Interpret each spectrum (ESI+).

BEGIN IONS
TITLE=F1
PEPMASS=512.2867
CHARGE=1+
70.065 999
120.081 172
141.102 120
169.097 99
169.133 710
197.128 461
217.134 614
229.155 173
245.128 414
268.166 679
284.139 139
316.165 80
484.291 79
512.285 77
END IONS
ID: C27H38N5O5+; most likely C27H37N5O5 as [M+H]+. No structure assigned. Class: Carboxylic acids and derivatives. Estimated probability 0.99. Retention 4.8 min.
Peak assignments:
- 70.065 C4H8N+
- 120.081 C8H10N+
- 141.102 C7H13N2O+
- 169.097 C8H13N2O2+
- 169.133 C9H17N2O+
- 197.128 C10H17N2O2+
- 217.134 C13H17N2O+
- 229.155 C11H21N2O3+
- 245.128 C14H17N2O2+
- 268.166 C13H22N3O3+
- 284.139 C16H18N3O2+
- 316.165 C17H22N3O3+
- 484.291 C26H38N5O4+ (loss of CO)
- 512.285 precursor
Possible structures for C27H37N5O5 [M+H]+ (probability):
- CC1NC(=O)C(C(C)C)NC(=O)C2CCCN2C(=O)C(Cc2ccccc2)NC(=O)C2CCCN2C1=O (in silico) 0.15
- something else 0.85

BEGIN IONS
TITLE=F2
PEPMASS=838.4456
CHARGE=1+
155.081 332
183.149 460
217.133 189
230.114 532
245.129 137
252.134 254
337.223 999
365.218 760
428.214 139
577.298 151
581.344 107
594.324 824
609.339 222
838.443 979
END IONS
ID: C41H60N9O10+; most likely C41H59N9O10 as [M+H]+. No structure assigned. Class: Peptidomimetics. Estimated probability 0.95. Retention 4.6 min.
Peak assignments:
- 155.081 C7H11N2O2+
- 183.149 C10H19N2O+
- 217.133 C13H17N2O+
- 230.114 C9H16N3O4+
- 245.129 C14H17N2O2+
- 252.134 C12H18N3O3+
- 577.298 C27H41N6O8+
- 838.443 precursor
Possible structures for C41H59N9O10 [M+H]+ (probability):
- CCC(C)C(NC(=O)C1CCCN1C(=O)CNC(=O)C1CCCN1C(=O)C(Cc1ccccc1)NC(=O)C1CCCN1)C(=O)N1CCCC1C(=O)NC(CC(N)=O)C(=O)O 0.52
- CC(C)CC(NC(=O)C1CCCN1C(=O)CNC(=O)C1CCCN1C(=O)C(Cc1ccccc1)NC(=O)C1CCCN1)C(=O)N1CCCC1C(=O)NC(CC(N)=O)C(=O)O (in silico) 0.05
- something else 0.43

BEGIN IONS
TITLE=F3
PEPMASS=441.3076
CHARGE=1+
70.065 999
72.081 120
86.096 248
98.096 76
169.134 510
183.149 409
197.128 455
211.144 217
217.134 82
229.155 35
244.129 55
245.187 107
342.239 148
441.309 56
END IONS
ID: C22H41N4O5+; most likely C22H40N4O5 as [M+H]+. No structure assigned. Estimated probability 0.98. Retention 4.7 min.
Peak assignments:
- 70.065 C4H8N+
- 72.081 C4H10N+
- 86.096 C5H12N+
- 98.096 C6H12N+
- 169.134 C9H17N2O+
- 183.149 C10H19N2O+
- 197.128 C10H17N2O2+
- 211.144 C11H19N2O2+
- 217.134 C13H17N2O+
- 244.129 C10H18N3O4+
- 245.187 C12H25N2O3+
- 342.239 C17H32N3O4+ (loss of C5H9NO)
- 441.309 precursor

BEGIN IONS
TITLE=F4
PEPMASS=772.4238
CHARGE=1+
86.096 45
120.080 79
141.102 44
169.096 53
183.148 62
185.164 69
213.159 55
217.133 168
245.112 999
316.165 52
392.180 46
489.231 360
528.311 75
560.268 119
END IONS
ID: C38H58N7O10+; most likely C38H57N7O10 as [M+H]+. No structure assigned. Estimated probability 0.97. Retention 4.7 min.
Peak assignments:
- 86.096 C5H12N+
- 120.080 C8H10N+
- 141.102 C7H13N2O+
- 169.096 C8H13N2O2+
- 183.148 C10H19N2O+
- 185.164 C10H21N2O+
- 213.159 C11H21N2O2+
- 217.133 C13H17N2O+
- 245.112 C10H17N2O5+
- 316.165 C17H22N3O3+
- 528.311 C34H42NO4+
- 560.268 C22H38N7O10+

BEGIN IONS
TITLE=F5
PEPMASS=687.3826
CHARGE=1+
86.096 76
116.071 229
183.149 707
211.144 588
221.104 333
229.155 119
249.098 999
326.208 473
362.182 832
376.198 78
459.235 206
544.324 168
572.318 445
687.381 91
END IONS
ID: C33H51N8O8+; most likely C33H50N8O8 as [M+H]+. No structure assigned. Class: Polypeptides. Estimated probability 0.97. Retention 4.9 min.
Peak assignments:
- 86.096 C5H12N+
- 116.071 C5H10NO2+
- 183.149 C10H19N2O+
- 211.144 C11H19N2O2+
- 221.104 C10H13N4O2+
- 229.155 C11H21N2O3+
- 249.098 C11H13N4O3+
- 459.235 C22H31N6O5+
- 544.324 C27H42N7O5+
- 572.318 C28H42N7O6+
- 687.381 precursor
Possible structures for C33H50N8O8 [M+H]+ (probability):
- CC(C)CC(NC(=O)C1CCCN1C(=O)C(CC(C)C)NC(=O)C(Cc1cnc[nH]1)NC(=O)C1CCC(=O)N1)C(=O)N1CCCC1C(=O)O (in silico) 0.07
- CCC(C)C(NC(=O)C1CCCN1C(=O)C(CC(C)C)NC(=O)C(Cc1cnc[nH]1)NC(=O)C1CCC(=O)N1)C(=O)N1CCCC1C(=O)O (in silico) 0.05
- something else 0.88

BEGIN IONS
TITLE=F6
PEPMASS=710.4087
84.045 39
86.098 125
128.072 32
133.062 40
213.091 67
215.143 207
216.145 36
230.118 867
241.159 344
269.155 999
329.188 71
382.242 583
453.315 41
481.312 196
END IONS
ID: No confident match or formula. Retention 4.8 min.

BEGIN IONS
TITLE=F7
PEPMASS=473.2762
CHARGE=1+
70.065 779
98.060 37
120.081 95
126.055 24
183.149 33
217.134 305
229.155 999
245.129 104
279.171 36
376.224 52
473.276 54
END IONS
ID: C25H37N4O5+; most likely C25H36N4O5 as [M+H]+. No structure assigned. Class: Polypeptides. Estimated probability 0.94. Retention 4.8 min.
Peak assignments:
- 70.065 C4H8N+
- 120.081 C8H10N+
- 217.134 C13H17N2O+
- 229.155 C11H21N2O3+
- 245.129 C14H17N2O2+
- 376.224 C20H30N3O4+ (loss of C5H7NO)
- 473.276 precursor
Possible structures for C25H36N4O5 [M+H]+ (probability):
- CCC(C)C(NC(=O)C1CCCN1C(=O)C(Cc1ccccc1)NC(=O)C1CCCN1)C(=O)O (in silico) 0.16
- CC(C)CC(NC(=O)C1CCCN1C(=O)C(Cc1ccccc1)NC(=O)C1CCCN1)C(=O)O (in silico) 0.05
- something else 0.79

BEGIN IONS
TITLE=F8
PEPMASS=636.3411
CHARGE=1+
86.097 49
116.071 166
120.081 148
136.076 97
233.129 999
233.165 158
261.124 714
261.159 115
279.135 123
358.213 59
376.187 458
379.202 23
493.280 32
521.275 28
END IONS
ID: C34H46N5O7+; most likely C34H45N5O7 as [M+H]+. No structure assigned. Estimated probability 1.00. Retention 4.8 min.
Peak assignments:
- 86.097 C5H12N+
- 116.071 C5H10NO2+
- 120.081 C8H10N+
- 136.076 C8H10NO+
- 233.129 C13H17N2O2+
- 233.165 C14H21N2O+
- 261.124 C14H17N2O3+
- 261.159 C15H21N2O2+
- 279.135 C14H19N2O4+
- 358.213 C20H28N3O3+
- 376.187 C19H26N3O5+
Possible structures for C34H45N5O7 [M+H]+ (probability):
- CC(C)CC(NC(=O)C(N)Cc1ccccc1)C(=O)N1CCCC1C(=O)NC(Cc1ccc(O)cc1)C(=O)N1CCCC1C(=O)O (in silico) 0.06
- CCC(C)C(NC(=O)C(N)Cc1ccccc1)C(=O)N1CCCC1C(=O)NC(Cc1ccc(O)cc1)C(=O)N1CCCC1C(=O)O (in silico) 0.05
- something else 0.89

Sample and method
Sample origin: Escherichia coli
Mass spectrometer: Orbitrap ID-X
Run details: medium: LB; extract: methanol pellet extraction; method: Orbitrap ID-X LC-MS/MS
Data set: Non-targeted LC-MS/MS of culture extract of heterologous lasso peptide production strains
